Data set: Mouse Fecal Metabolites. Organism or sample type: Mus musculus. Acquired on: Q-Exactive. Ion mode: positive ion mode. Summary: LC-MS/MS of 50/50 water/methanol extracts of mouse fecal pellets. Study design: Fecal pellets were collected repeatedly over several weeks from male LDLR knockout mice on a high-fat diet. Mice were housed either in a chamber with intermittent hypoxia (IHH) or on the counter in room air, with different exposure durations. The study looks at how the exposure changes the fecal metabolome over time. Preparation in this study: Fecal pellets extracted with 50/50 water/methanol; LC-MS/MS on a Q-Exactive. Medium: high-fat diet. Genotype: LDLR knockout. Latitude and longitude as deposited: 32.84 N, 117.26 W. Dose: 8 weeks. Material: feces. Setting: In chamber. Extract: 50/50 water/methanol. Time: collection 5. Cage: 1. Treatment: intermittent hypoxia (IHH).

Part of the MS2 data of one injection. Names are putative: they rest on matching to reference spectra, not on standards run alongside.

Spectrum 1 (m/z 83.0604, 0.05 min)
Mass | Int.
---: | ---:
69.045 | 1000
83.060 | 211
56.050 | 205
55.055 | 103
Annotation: Likely formula C4H6N2 ([M+H]+, ion C4H7N2+).
Peak formulas, by exact mass: m/z 56.050 C3H6N+ (loss of HCN) | m/z 69.045 C3H5N2+ (loss of CH2) | m/z 83.060 C4H7N2+ (precursor)

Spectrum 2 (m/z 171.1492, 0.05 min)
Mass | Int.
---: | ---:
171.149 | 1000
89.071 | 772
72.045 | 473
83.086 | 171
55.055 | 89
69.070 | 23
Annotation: Likely formula C9H18N2O ([M+H]+, ion C9H19N2O+).
Peak formulas, by exact mass: m/z 55.055 C4H7+ | m/z 72.045 C3H6NO+ (loss of C6H13N) | m/z 83.086 C6H11+ (loss of C3H8N2O) | m/z 89.071 C3H9N2O+ (loss of C6H10) | m/z 171.149 C9H19N2O+ (precursor)
Ranked candidates for C9H18N2O [M+H]+: 3-Cyclohexyl-1,1-dimethylurea, CN(C)C(=O)NC1CCCCC1 14% | none of these 86%

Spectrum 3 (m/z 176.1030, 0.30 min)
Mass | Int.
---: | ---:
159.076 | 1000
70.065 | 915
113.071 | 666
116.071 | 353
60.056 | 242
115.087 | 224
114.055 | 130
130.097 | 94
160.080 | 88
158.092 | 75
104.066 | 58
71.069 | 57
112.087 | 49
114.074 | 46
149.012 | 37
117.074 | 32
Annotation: Neutral formula C6H13N3O3 ([M+H]+); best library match Citrulline, SMILES NC(=O)NCCCC(N)C(=O)O. (Carboxylic acids and derivatives).
Peak formulas, by exact mass: m/z 70.065 C4H8N+ | m/z 113.071 C5H9N2O+ (loss of CH5NO2) | m/z 114.055 C5H8NO2+ (loss of CH6N2O) | m/z 115.087 C5H11N2O+ (loss of CH3NO2) | m/z 116.071 C5H10NO2+ (*CCCC(N)C(=O)O) | m/z 130.097 C5H12N3O+ (loss of CH2O2) | m/z 159.076 C6H11N2O3+ (loss of NH3)

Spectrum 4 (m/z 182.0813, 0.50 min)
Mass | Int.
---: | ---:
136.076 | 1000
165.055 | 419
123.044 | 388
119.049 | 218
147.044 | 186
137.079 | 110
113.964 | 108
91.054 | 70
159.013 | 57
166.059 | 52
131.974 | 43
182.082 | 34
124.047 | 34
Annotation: Level 2: Tyrosine | C9H11NO3 | [M+H]+ | NC(Cc1ccc(O)cc1)C(=O)O. (Organic acids and derivatives > Carboxylic acids and derivatives).
Peak formulas, by exact mass: m/z 91.054 C7H7+ (loss of C2H5NO3) | m/z 119.049 C8H7O+ (loss of CH5NO2) | m/z 123.044 C7H7O2+ (loss of C2H5NO) | m/z 136.076 C8H10NO+ (loss of CH2O2) | m/z 147.044 C9H7O2+ (loss of H2O + NH3) | m/z 165.055 C9H9O3+ (loss of NH3) | m/z 182.082 C9H12NO3+ (precursor)

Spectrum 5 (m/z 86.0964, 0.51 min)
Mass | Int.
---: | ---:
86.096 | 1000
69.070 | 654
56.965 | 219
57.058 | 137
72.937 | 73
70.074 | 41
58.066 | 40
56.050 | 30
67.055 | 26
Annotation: Composition C5H12N+; not identified further.
Peak formulas, by exact mass: m/z 56.050 C3H6N+ (loss of C2H6) | m/z 58.066 C3H8N+ (loss of C2H4) | m/z 69.070 C5H9+ (loss of NH3) | m/z 86.096 C5H12N+ (precursor)
Ranked candidates: 1-amino-2-methylbutan-2-ol, CCC(C)(O)CN as [M+H-H2O]+ 5% | 2-methylbutan-1-imine, CCC(C)C=N as [M+H]+ 5% | none of these 90%

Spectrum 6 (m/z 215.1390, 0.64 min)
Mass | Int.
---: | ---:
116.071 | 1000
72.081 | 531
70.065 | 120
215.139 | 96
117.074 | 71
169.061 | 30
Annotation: Putatively Valylproline (C10H18N2O3, [M+H]+): CC(C)C(N)C(=O)N1CCCC1C(=O)O. Compound class: Organic acids and derivatives / Carboxylic acids and derivatives.
Peak formulas, by exact mass: m/z 70.065 C4H8N+ pyrrolinium (proline/pyrrolidine immonium) | m/z 72.081 C4H10N+ valine immonium | m/z 116.071 C5H10NO2+ (*N1CCCC1C(=O)O) | m/z 215.139 C10H19N2O3+ (precursor)

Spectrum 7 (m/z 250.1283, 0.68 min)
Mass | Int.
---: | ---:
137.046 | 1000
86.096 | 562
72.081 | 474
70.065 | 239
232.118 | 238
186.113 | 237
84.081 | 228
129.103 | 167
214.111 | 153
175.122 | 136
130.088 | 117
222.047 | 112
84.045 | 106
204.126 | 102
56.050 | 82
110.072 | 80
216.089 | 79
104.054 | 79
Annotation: Composition C10H20NO6+; not identified further.
Peak formulas, by exact mass: m/z 56.050 C3H6N+ | m/z 70.065 C4H8N+ | m/z 72.081 C4H10N+ | m/z 84.045 C4H6NO+ | m/z 84.081 C5H10N+ | m/z 86.096 C5H12N+ | m/z 137.046 C7H7NO2+• | m/z 186.113 C9H16NO3+ (loss of CH2O2 + H2O) | m/z 232.118 C10H18NO5+ (loss of H2O)

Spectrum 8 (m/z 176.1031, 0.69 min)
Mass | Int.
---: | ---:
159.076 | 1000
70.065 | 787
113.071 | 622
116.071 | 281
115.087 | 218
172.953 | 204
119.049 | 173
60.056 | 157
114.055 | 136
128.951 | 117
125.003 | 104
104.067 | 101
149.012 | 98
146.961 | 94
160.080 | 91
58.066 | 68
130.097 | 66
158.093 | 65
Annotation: [M+H]+ of C6H13N3O3. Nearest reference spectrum Citrulline, C(N)(=O)NCCCC(N)C(=O)O; the fit is partial, so an isomer is as likely. Compound class: Organic acids and derivatives > Carboxylic acids and derivatives.
Peak formulas, by exact mass: m/z 70.065 C4H8N+ | m/z 113.071 C5H9N2O+ (loss of CH5NO2) | m/z 114.055 C5H8NO2+ (loss of CH6N2O) | m/z 115.087 C5H11N2O+ (loss of CH3NO2) | m/z 116.071 C5H10NO2+ (loss of CH4N2O) | m/z 130.097 C5H12N3O+ (loss of CH2O2) | m/z 159.076 C6H11N2O3+ (loss of NH3)
